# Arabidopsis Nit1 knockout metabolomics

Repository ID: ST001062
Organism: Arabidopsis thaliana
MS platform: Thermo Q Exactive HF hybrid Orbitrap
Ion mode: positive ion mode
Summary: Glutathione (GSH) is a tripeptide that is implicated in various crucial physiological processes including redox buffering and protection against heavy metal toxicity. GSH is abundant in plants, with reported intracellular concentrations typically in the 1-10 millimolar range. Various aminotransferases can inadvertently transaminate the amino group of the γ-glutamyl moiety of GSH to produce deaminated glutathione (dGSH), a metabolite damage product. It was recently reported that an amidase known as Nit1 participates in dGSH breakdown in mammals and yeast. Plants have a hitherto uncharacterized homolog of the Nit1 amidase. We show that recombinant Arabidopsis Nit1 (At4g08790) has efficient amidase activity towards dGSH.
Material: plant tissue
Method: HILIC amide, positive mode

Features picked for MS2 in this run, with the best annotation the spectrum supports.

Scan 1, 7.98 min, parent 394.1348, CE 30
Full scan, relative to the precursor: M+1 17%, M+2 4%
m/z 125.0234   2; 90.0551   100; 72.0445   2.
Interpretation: Composition C15H24NO11+; not identified further.
Fragment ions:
- 90.0551 C3H8NO2+

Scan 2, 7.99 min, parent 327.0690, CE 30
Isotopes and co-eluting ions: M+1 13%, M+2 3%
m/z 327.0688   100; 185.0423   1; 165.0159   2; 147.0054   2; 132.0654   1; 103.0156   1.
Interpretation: C12H16NaO9+; most likely C12H16O9 as [M+Na]+. No structure assigned.
Fragment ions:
- 103.0156 C5H4NaO+
- 147.0054 C6H4NaO3+ loss of C6H12O6
- 165.0159 C6H6NaO4+ loss of C6H10O5
- 185.0423 C6H10NaO5+ loss of C6H6O4
- 327.0688 C12H16NaO9+ precursor
Candidates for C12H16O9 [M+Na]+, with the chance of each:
- O=C(O)c1ccc(COC2OC(CO)C(O)C(O)C2O)o1 (in silico): 0.10
- O=c1ccoc(CO)c1OC1OC(CO)C(O)C(O)C1O: 0.04
- O=c1ccoc(COC2OC(CO)C(O)C(O)C2O)c1O (in silico): 0.04
- something else: 0.82

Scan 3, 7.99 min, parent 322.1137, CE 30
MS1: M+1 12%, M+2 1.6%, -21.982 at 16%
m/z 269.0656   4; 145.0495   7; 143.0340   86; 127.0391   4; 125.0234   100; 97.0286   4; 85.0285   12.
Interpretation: Composition C12H20NO9+; not identified further. Class: Organooxygen compounds.
Fragment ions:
- 85.0285 C4H5O2+
- 125.0234 C6H5O3+ loss of C6H15NO6
- 143.0340 C6H7O4+ loss of C6H13NO5
- 145.0495 C6H9O4+ loss of C6H11NO5
- 269.0656 C12H13O7+ loss of 2 H2O + NH3

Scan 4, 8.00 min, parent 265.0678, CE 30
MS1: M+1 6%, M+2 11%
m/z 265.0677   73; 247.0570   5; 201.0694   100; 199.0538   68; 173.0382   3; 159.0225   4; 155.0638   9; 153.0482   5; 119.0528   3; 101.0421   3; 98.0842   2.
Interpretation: C9H17N2O3S2+; most likely C9H16N2O3S2 as [M+H]+. No structure assigned.
Fragment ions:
- 153.0482 C7H9N2S+ loss of C2H8O3S
- 155.0638 C7H11N2S+ loss of C2H6O3S
- 159.0225 C5H7N2O2S+ loss of C4H10OS
- 199.0538 C8H11N2O2S+ loss of CH6OS
- 201.0694 C8H13N2O2S+ loss of CH4OS
- 247.0570 C9H15N2O2S2+ loss of H2O
- 265.0677 C9H17N2O3S2+ precursor
Candidates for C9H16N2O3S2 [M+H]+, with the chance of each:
- C[S+]([O-])CCCCNC1=NC(C(=O)O)CS1 (in silico): 0.16
- something else: 0.84

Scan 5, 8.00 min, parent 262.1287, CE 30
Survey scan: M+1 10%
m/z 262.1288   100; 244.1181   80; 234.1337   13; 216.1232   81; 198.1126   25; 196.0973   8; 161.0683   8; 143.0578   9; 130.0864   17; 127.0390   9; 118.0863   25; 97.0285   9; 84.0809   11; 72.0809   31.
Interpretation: Composition C11H20NO6+; not identified further. Class: Carboxylic acids and derivatives.
Fragment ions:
- 72.0809 C4H10N+ loss of C7H10O6
- 84.0809 C5H10N+ loss of C6H10O6
- 97.0285 C5H5O2+ loss of C6H15NO4
- 118.0863 C5H12NO2+ loss of C6H8O4
- 127.0390 C6H7O3+ loss of C5H13NO3
- 130.0864 C6H12NO2+ loss of C5H8O4
- 196.0973 C10H14NO3+ loss of CH6O3
- 198.1126 C10H16NO3+ loss of CH2O2 + H2O
- 216.1232 C10H18NO4+ loss of CH2O2
- 234.1337 C10H20NO5+ loss of CO
- 244.1181 C11H18NO5+ loss of H2O
- 262.1288 C11H20NO6+ precursor

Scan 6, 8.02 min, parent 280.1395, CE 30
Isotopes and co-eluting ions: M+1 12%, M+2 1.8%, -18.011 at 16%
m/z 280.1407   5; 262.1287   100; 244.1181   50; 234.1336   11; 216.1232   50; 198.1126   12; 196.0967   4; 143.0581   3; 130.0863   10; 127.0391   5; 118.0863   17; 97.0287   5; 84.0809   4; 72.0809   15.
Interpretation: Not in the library, but it fragments like a known compound (CC(C)CC(NC(C=O)C(O)C(O)C(O)CO)C(=O)O) offset by -14.0157 = -CH2. So [M+H]+ of C11H21NO7. Most simply one CH2 fewer (demethylated form or lower homolog), position undetermined. The link is tentative.
Fragment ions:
- 72.0809 C4H10N+
- 97.0287 C5H5O2+ loss of C6H17NO5
- 118.0863 C5H12NO2+ loss of C6H10O5
- 127.0391 C6H7O3+ loss of C5H15NO4
- 196.0967 C10H14NO3+ loss of CH8O4
- 198.1126 C10H16NO3+ loss of CH6O4
- 216.1232 C10H18NO4+ loss of CH2O2 + H2O
- 234.1336 C10H20NO5+ loss of CH2O2
- 244.1181 C11H18NO5+ loss of 2 H2O
- 262.1287 C11H20NO6+ loss of H2O
- 280.1407 C11H22NO7+ precursor

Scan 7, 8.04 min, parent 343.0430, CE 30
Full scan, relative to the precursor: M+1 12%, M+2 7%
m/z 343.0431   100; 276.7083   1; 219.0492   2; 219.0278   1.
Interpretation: C12H16KO9+; most likely C12H16O9 as [M+K]+. No structure assigned. Class: Organooxygen compounds. Another ion of the same compound would help confirm this.
Fragment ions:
- 219.0492 C8H11O7+ loss of C4H5KO2
- 343.0431 C12H16KO9+ precursor

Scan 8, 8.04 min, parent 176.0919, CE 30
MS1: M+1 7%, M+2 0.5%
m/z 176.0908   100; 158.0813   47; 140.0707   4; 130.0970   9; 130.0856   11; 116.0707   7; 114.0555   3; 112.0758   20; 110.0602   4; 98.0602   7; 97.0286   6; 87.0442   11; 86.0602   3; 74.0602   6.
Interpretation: Composition C7H14NO4+; not identified further.
Fragment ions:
- 74.0602 C3H8NO+ loss of C4H6O3
- 86.0602 C4H8NO+ loss of C3H6O3
- 87.0442 C4H7O2+ loss of C3H7NO2
- 97.0286 C5H5O2+ loss of C2H9NO2
- 98.0602 C5H8NO+ loss of C2H6O3
- 110.0602 C6H8NO+ loss of CH6O3
- 112.0758 C6H10NO+ loss of CH2O2 + H2O
- 114.0555 C5H8NO2+ loss of C2H6O2
- 116.0707 C5H10NO2+ loss of C2H4O2
- 130.0856 C6H12NO2+ loss of CH2O2
- 140.0707 C7H10NO2+ loss of 2 H2O
- 158.0813 C7H12NO3+ loss of H2O
- 176.0908 C7H14NO4+ precursor

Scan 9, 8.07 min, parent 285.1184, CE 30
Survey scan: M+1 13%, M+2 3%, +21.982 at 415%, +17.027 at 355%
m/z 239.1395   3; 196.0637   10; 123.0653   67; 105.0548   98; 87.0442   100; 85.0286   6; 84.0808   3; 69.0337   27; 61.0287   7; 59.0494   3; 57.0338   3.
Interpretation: C10H21O9+; most likely C10H20O9 as [M+H]+. No structure assigned.
Fragment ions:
- 61.0287 C2H5O2+
- 69.0337 C4H5O+
- 85.0286 C4H5O2+
- 87.0442 C4H7O2+ loss of C6H14O7
- 105.0548 C4H9O3+ loss of C6H12O6
- 123.0653 C4H11O4+ loss of C6H10O5
Candidates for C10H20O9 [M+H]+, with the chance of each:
- 1-o-beta-d-mannopyranosyl-d-erythritol, OCC(O)C(O)COC1OC(CO)C(O)C(O)C1O: 0.18
- OCC(O)C(CO)OC1OC(CO)C(O)C(O)C1O: 0.07
- OCC1OC(OCC(O)(CO)CO)C(O)C(O)C1O: 0.05
- something else: 0.70

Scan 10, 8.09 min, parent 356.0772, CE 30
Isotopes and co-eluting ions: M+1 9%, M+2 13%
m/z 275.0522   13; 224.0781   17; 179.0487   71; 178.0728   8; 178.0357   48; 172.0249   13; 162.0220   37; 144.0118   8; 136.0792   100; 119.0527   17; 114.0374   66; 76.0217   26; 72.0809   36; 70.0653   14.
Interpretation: C11H22N3O4S3+; most likely C11H21N3O4S3 as [M+H]+. No structure assigned. Class: Carboxylic acids and derivatives.
Fragment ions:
- 70.0653 C4H8N+
- 72.0809 C4H10N+
- 76.0217 C2H6NS+
- 114.0374 C5H8NS+
- 119.0527 C5H11OS+
- 136.0792 C5H14NOS+
- 144.0118 C5H6NO2S+
- 162.0220 C5H8NO3S+ loss of C6H14N2OS2
- 172.0249 C7H10NS2+ loss of C4H12N2O4S
- 178.0357 C6H12NOS2+ loss of C5H10N2O3S
- 178.0728 C7H16NS2+ loss of C4H6N2O4S
- 179.0487 C5H11N2O3S+ loss of C6H11NOS2
- 224.0781 C8H18NO2S2+ loss of C3H4N2O2S
- 275.0522 C10H15N2O3S2+ loss of CH7NOS
Candidates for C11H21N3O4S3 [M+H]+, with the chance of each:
- Sulforaphane-cysteine-glycine, C[S+]([O-])CCCCN=C(S)SCC(N)C(=O)NCC(=O)O: 0.44
- something else: 0.56

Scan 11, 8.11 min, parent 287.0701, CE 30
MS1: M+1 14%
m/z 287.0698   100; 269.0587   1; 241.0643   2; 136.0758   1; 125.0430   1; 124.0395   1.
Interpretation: Composition C11H15N2O5S+; not identified further.
Fragment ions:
- 124.0395 C6H6NO2+ loss of C5H9NO3S
- 125.0430 C7H9S+ loss of C4H6N2O5
- 136.0758 C8H10NO+ loss of C3H5NO4S
- 241.0643 C10H13N2O3S+ loss of CH2O2
- 269.0587 C11H13N2O4S+ loss of H2O
- 287.0698 C11H15N2O5S+ precursor

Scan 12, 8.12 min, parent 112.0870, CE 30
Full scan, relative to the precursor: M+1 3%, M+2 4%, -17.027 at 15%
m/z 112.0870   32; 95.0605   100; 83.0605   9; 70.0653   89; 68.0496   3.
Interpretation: C5H10N3+; most likely C5H9N3 as [M+H]+. No structure assigned.
Fragment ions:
- 70.0653 C4H8N+ loss of CH2N2
- 83.0605 C4H7N2+ loss of CH3N
- 95.0605 C5H7N2+ loss of NH3
- 112.0870 C5H10N3+ precursor
Candidates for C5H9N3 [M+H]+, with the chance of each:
- 2,5-dihydropyrrole-1-carboximidamide, N=C(N)N1CC=CC1: 0.21
- Histamine, NCCc1c[nH]cn1: 0.06
- 6-methyl-4,5-dihydropyrimidin-2-amine, CC1=NC(N)=NCC1: 0.04
- something else: 0.69

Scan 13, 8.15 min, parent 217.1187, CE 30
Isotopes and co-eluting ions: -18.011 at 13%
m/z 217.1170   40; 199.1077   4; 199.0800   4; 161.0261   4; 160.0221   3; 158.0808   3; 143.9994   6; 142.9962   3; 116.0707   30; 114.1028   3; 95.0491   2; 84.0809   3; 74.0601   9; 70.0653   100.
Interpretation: C9H17N2O4+; most likely C9H16N2O4 as [M+H]+. No structure assigned. Class: Carboxylic acids and derivatives.
Fragment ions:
- 70.0653 C4H8N+ loss of C5H9NO4
- 74.0601 C3H8NO+ loss of C6H9NO3
- 116.0707 C5H10NO2+ loss of C4H7NO2
- 199.1077 C9H15N2O3+ loss of H2O
- 217.1170 C9H17N2O4+ precursor
Candidates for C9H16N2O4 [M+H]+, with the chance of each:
- prolylthreonine, CC(O)C(NC(=O)C1CCCN1)C(=O)O: 0.47
- H-thr-pro-oh, CC(O)C(N)C(=O)N1CCCC1C(=O)O: 0.04
- something else: 0.49

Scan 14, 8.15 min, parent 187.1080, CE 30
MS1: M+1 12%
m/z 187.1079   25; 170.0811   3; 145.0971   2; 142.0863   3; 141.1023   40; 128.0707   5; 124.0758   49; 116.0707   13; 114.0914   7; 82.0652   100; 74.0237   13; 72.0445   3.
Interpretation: Composition C8H15N2O3+; not identified further. Class: Carboxylic acids and derivatives.
Fragment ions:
- 74.0237 C2H4NO2+ loss of C6H11NO
- 82.0652 C5H8N+ loss of C3H7NO3
- 114.0914 C6H12NO+ loss of C2H3NO2
- 116.0707 C5H10NO2+ loss of C3H5NO
- 124.0758 C7H10NO+ loss of CH5NO2
- 128.0707 C6H10NO2+ loss of C2H5NO
- 141.1023 C7H13N2O+ loss of CH2O2
- 187.1079 C8H15N2O3+ precursor

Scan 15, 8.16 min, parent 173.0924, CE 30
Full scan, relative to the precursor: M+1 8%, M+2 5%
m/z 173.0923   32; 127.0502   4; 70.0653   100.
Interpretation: C7H13N2O3+; most likely C7H12N2O3 as [M+H]+. No structure assigned. Class: Carboxylic acids and derivatives.
Fragment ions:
- 70.0653 C4H8N+ loss of C3H5NO3
- 173.0923 C7H13N2O3+ precursor
Candidates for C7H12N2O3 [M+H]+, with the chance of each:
- H-pro-gly-oh, O=C(O)CNC(=O)C1CCCN1: 0.30
- something else: 0.70

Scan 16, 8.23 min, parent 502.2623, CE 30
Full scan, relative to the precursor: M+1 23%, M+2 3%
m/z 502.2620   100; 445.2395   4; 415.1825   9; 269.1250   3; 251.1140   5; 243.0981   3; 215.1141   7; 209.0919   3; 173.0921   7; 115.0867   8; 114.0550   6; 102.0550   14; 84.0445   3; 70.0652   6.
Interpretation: C20H36N7O8+; most likely C20H35N7O8 as [M+H]+. No structure assigned.
Fragment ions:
- 70.0652 C4H8N+
- 84.0445 C4H6NO+
- 102.0550 C4H8NO2+
- 114.0550 C5H8NO2+
- 115.0867 C5H11N2O+
- 173.0921 C7H13N2O3+
- 209.0919 C10H13N2O3+
- 215.1141 C8H15N4O3+
- 251.1140 C11H15N4O3+
- 269.1250 C11H17N4O4+
- 415.1825 C17H27N4O8+ loss of C3H9N3
- 502.2620 C20H36N7O8+ precursor

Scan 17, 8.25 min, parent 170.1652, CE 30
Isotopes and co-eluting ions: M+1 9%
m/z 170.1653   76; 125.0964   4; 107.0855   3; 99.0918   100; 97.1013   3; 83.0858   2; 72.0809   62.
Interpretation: C9H20N3+; most likely C9H19N3 as [M+H]+. No structure assigned.
Fragment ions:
- 72.0809 C4H10N+ loss of C5H10N2
- 99.0918 C5H11N2+ loss of C4H9N
- 170.1653 C9H20N3+ precursor

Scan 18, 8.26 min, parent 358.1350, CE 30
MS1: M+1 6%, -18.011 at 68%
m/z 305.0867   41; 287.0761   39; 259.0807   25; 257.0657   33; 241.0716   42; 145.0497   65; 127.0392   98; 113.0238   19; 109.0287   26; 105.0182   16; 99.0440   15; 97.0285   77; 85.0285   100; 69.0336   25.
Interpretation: C12H24NO11+; most likely C12H20O11 as [M+NH4]+. No structure assigned.
Fragment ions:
- 69.0336 C4H5O+
- 85.0285 C4H5O2+
- 97.0285 C5H5O2+
- 99.0440 C5H7O2+
- 105.0182 C3H5O4+
- 109.0287 C6H5O2+
- 113.0238 C5H5O3+
- 127.0392 C6H7O3+
- 145.0497 C6H9O4+
- 241.0716 C11H13O6+ loss of CH11NO5
- 257.0657 C11H13O7+ loss of CH11NO4
- 259.0807 C11H15O7+ loss of CH9NO4
- 287.0761 C12H15O8+ loss of H9NO3
- 305.0867 C12H17O9+ loss of 2 H2O + NH3

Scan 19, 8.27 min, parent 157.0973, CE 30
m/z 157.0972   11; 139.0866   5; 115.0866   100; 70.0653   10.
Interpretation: Composition C7H13N2O2+; not identified further.
Fragment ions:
- 70.0653 C4H8N+ loss of C3H5NO2
- 115.0866 C5H11N2O+ loss of C2H2O
- 139.0866 C7H11N2O+ loss of H2O
- 157.0972 C7H13N2O2+ precursor

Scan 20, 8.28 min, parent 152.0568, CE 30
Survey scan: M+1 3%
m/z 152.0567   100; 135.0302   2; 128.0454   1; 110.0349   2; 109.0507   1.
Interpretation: Composition C5H6N5O+; not identified further. Class: Imidazopyrimidines.
Fragment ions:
- 109.0507 C4H5N4+ loss of HNCO
- 110.0349 C4H4N3O+ loss of CH2N2
- 135.0302 C5H3N4O+ loss of NH3
- 152.0567 C5H6N5O+ precursor

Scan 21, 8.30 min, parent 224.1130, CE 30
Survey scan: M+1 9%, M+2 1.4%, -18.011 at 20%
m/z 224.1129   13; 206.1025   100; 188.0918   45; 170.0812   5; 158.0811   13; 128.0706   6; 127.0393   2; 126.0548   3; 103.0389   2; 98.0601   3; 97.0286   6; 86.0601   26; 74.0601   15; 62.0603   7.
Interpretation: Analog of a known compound (CC(NC(C=O)C(O)C(O)C(O)CO)C(O)O); mass difference -30.0106, -CH2O. Ion C8H18NO6+, neutral C8H17NO6.
Fragment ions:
- 62.0603 C2H8NO+ loss of C6H10O5
- 74.0601 C3H8NO+ loss of C5H10O5
- 86.0601 C4H8NO+ loss of C4H10O5
- 97.0286 C5H5O2+ loss of C3H13NO4
- 98.0601 C5H8NO+ loss of C3H10O5
- 103.0389 C4H7O3+ loss of C4H11NO3
- 126.0548 C6H8NO2+ loss of C2H10O4
- 127.0393 C6H7O3+ loss of C2H11NO3
- 128.0706 C6H10NO2+ loss of C2H8O4
- 158.0811 C7H12NO3+ loss of CH6O3
- 170.0812 C8H12NO3+ loss of 3 H2O
- 188.0918 C8H14NO4+ loss of 2 H2O
- 206.1025 C8H16NO5+ loss of H2O
- 224.1129 C8H18NO6+ precursor

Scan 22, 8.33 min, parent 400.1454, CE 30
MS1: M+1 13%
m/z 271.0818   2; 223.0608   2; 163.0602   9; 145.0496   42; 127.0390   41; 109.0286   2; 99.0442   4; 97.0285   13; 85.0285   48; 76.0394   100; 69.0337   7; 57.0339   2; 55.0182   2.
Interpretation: C14H26NO12+; most likely C14H25NO12 as [M+H]+. No structure assigned.
Fragment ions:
- 69.0337 C4H5O+
- 76.0394 C2H6NO2+
- 85.0285 C4H5O2+
- 97.0285 C5H5O2+
- 127.0390 C6H7O3+
- 145.0496 C6H9O4+
- 163.0602 C6H11O5+

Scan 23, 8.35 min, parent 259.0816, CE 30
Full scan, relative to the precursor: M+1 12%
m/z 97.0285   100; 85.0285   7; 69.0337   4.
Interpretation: Composition C11H15O7+; not identified further.
Fragment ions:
- 69.0337 C4H5O+ loss of C7H10O6
- 85.0285 C4H5O2+ loss of C7H10O5
- 97.0285 C5H5O2+ loss of C6H10O5

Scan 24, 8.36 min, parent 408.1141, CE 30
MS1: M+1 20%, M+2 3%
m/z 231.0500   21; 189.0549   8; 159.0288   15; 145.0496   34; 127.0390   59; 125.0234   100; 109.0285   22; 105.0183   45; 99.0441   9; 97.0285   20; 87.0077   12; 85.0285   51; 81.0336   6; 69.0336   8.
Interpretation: Composition C15H22NO12+; not identified further.
Fragment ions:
- 69.0336 C4H5O+
- 81.0336 C5H5O+
- 85.0285 C4H5O2+
- 87.0077 C3H3O3+
- 97.0285 C5H5O2+
- 99.0441 C5H7O2+
- 105.0183 C3H5O4+
- 109.0285 C6H5O2+
- 125.0234 C6H5O3+
- 127.0390 C6H7O3+
- 145.0496 C6H9O4+
- 159.0288 C6H7O5+
- 189.0549 C11H9O3+
- 231.0500 C9H11O7+ loss of C6H11NO5

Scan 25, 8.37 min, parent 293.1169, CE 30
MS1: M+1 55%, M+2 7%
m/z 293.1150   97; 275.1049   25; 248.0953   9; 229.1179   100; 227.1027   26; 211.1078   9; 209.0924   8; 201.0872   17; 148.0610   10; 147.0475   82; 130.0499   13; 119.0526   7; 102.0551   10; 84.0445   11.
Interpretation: Not annotated.

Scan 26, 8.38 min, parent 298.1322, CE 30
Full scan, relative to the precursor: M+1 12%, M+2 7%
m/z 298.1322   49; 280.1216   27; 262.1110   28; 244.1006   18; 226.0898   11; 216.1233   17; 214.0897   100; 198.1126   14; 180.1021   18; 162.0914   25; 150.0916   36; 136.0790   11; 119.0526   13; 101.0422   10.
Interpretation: C11H24NO6S+; most likely C11H23NO6S as [M+H]+. No structure assigned. Class: Organooxygen compounds.
Fragment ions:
- 101.0422 C5H9S+ loss of C6H15NO6
- 119.0526 C5H11OS+ loss of C6H13NO5
- 136.0790 C5H14NOS+ loss of C6H10O5
- 150.0916 C9H12NO+ loss of C2H12O5S
- 162.0914 C10H12NO+ loss of CH12O5S
- 180.1021 C10H14NO2+ loss of CH10O4S
- 198.1126 C10H16NO3+ loss of CH8O3S
- 214.0897 C10H16NO2S+ loss of CH8O4
- 216.1233 C10H18NO4+ loss of CH6O2S
- 226.0898 C11H16NO2S+ loss of H8O4
- 244.1006 C11H18NO3S+ loss of 3 H2O
- 262.1110 C11H20NO4S+ loss of 2 H2O
- 280.1216 C11H22NO5S+ loss of H2O
- 298.1322 C11H24NO6S+ precursor

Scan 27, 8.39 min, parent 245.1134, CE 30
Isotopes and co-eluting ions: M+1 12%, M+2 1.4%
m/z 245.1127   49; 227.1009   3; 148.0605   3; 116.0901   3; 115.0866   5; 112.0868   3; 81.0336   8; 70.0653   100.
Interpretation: Composition C10H17N2O5+; not identified further. Class: Carboxylic acids and derivatives.
Fragment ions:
- 70.0653 C4H8N+ loss of C6H9NO5
- 81.0336 C5H5O+ loss of C5H12N2O4
- 115.0866 C5H11N2O+ loss of C5H6O4
- 245.1127 C10H17N2O5+ precursor

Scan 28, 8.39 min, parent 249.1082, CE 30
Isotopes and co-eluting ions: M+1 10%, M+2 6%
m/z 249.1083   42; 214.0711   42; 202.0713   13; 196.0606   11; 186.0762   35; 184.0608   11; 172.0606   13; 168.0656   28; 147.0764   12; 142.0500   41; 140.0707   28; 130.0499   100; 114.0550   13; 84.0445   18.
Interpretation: C9H17N2O6+; most likely C9H16N2O6 as [M+H]+. No structure assigned. Class: Carboxylic acids and derivatives.
Fragment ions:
- 84.0445 C4H6NO+ loss of C5H11NO5
- 114.0550 C5H8NO2+ loss of C4H9NO4
- 130.0499 C5H8NO3+ loss of C4H9NO3
- 140.0707 C7H10NO2+ loss of C2H7NO4
- 142.0500 C6H8NO3+ loss of C3H9NO3
- 147.0764 C5H11N2O3+ loss of C4H6O3
- 168.0656 C8H10NO3+ loss of CH7NO3
- 172.0606 C7H10NO4+ loss of C2H7NO2
- 184.0608 C8H10NO4+ loss of CH7NO2
- 186.0762 C8H12NO4+ loss of CH5NO2
- 196.0606 C9H10NO4+ loss of 2 H2O + NH3
- 202.0713 C8H12NO5+ loss of CH5NO
- 214.0711 C9H12NO5+ loss of H2O + NH3
- 249.1083 C9H17N2O6+ precursor

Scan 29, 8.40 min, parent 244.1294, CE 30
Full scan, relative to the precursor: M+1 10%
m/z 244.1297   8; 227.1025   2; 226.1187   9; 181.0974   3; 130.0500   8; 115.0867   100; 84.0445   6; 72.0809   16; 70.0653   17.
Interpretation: C10H18N3O4+; most likely C10H17N3O4 as [M+H]+. No structure assigned. Class: Carboxylic acids and derivatives.
Fragment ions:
- 70.0653 C4H8N+ loss of C6H10N2O4
- 72.0809 C4H10N+ loss of C6H8N2O4
- 84.0445 C4H6NO+ loss of C6H12N2O3
- 115.0867 C5H11N2O+ loss of C5H7NO3
- 130.0500 C5H8NO3+ loss of C5H10N2O
- 226.1187 C10H16N3O3+ loss of H2O
- 244.1297 C10H18N3O4+ precursor
Candidates, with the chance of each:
- NC(CCC(=O)NC1CCCNC1=O)C(=O)O as [M+H]+ (in silico): 0.14
- Prolyl-Gamma-glutamate, NC(CCC(=O)NC(=O)C1CCCN1)C(=O)O as [M+H]+: 0.08
- N5-((S)-4-Amino-1-carboxybutyl)-glutamine, NCCCC(NC(=O)CCC(N)C(=O)O)C(=O)O as [M+H-H2O]+: 0.03
- something else: 0.75

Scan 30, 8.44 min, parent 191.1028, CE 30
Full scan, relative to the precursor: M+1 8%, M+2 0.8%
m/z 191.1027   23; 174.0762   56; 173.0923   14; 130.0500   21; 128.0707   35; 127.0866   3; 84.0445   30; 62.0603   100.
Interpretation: Composition C7H15N2O4+; not identified further. Class: Carboxylic acids and derivatives.
Fragment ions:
- 62.0603 C2H8NO+ loss of C5H7NO3
- 84.0445 C4H6NO+ loss of C3H9NO3
- 128.0707 C6H10NO2+ loss of CH5NO2
- 130.0500 C5H8NO3+ loss of C2H7NO
- 173.0923 C7H13N2O3+ loss of H2O
- 174.0762 C7H12NO4+ loss of NH3
- 191.1027 C7H15N2O4+ precursor

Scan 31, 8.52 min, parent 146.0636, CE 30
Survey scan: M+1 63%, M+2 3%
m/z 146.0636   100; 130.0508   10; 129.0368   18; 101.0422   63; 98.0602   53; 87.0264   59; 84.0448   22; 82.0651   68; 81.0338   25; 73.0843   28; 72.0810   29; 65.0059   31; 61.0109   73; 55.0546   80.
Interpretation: Not annotated.

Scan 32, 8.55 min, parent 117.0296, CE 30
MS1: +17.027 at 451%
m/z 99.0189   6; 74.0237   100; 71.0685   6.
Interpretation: Composition C3H5N2O3+; not identified further. Possibly formed in the source.
Fragment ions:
- 74.0237 C2H4NO2+ loss of HNCO
- 99.0189 C3H3N2O2+ loss of H2O

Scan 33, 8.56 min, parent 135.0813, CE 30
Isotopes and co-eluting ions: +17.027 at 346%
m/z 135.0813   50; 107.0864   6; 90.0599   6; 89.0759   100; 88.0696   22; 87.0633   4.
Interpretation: Unassigned.
